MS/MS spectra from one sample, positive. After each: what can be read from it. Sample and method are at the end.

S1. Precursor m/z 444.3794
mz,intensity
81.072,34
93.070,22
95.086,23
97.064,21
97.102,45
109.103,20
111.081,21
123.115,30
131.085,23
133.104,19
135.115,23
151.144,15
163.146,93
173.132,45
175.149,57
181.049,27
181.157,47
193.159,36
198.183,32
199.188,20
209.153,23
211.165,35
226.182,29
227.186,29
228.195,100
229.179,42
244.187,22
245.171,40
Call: Assigned ions: 228.195 C13H26NO2+, 175.149 C13H19+, 163.146 C12H19+. C24H50N3O4+ fits the precursor and fragments; [M+H]+ of C24H49N3O4. Structure not assigned. Elutes at 9.4 min.

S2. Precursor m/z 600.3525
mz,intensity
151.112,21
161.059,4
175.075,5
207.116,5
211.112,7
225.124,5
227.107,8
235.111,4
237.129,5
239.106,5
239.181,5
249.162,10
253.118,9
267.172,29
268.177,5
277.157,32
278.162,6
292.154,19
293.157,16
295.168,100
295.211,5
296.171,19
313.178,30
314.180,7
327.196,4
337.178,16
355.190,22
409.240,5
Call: Assigned ions: 355.190 C22H27O4+, 313.178 C20H25O3+, 295.168 C20H23O2+, 277.157 C20H21O+, 267.172 C19H23O+, 151.112 C10H15O+. Ion C34H50NO8+, likely [M+NH4]+ of C34H46O8; structure open. Likely class: Prenol lipids. Elutes at 9.8 min.

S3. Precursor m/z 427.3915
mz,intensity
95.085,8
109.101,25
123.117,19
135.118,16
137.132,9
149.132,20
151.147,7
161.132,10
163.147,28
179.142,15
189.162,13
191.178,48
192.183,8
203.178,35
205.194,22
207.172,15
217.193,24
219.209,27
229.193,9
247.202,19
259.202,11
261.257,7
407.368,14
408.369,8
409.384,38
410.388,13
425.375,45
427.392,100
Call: Fragments: 409.384 C30H49+, 203.178 C15H23+, 191.178 C14H23+. The ion is C30H51O+. Likely class: Prenol lipids. Elutes at 9.9 min.

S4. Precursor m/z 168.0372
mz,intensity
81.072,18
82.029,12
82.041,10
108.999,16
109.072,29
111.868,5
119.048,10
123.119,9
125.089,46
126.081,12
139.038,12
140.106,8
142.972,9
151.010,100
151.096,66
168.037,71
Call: Not annotated. Elutes at 10.7 min.

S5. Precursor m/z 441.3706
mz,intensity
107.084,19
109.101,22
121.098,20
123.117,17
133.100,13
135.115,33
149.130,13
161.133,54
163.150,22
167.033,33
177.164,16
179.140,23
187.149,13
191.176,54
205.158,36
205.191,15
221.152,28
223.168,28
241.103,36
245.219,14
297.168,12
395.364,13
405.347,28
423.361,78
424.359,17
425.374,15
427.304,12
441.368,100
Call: Peaks explained: 423.361 C30H47O+, 223.168 C14H23O2+, 221.152 C14H21O2+, 205.158 C14H21O+, 161.133 C12H17+, 135.115 C10H15+. The ion is C30H49O2+. Elutes at 10.8 min.

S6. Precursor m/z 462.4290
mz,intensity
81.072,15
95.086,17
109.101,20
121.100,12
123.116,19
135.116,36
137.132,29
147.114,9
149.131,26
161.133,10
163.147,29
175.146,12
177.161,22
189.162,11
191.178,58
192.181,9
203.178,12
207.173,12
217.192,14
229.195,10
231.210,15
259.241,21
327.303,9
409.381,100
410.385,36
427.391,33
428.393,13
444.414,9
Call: Assigned ions: 427.391 C30H51O+, 409.381 C30H49+, 191.178 C14H23+, 163.147 C12H19+, 137.132 C10H17+, 135.116 C10H15+. Ion C30H56NO2+, likely [M+NH4]+ of C30H52O2; structure open. Elutes at 11.4 min.

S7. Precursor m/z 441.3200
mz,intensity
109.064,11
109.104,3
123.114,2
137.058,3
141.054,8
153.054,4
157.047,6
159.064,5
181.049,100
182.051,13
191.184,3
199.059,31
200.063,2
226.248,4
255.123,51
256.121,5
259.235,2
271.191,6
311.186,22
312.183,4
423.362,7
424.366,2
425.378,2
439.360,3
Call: Not annotated. Elutes at 11.5 min.

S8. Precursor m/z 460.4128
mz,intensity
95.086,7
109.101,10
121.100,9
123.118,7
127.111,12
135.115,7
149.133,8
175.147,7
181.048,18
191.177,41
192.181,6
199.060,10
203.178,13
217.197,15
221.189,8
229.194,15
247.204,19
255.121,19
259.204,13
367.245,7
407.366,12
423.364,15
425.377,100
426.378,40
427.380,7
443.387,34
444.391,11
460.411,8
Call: Ion C30H54NO2+, likely [M+NH4]+ of C30H50O2; structure open. Elutes at 11.7 min.

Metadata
Source: Euphorbia segetalis
Acquired on: Maxis II q-TOF
Study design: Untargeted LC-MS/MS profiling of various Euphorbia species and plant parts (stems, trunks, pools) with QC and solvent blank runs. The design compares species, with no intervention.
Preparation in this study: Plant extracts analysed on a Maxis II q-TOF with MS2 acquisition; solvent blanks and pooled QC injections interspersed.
Material: stem
Data set: Various plant parts
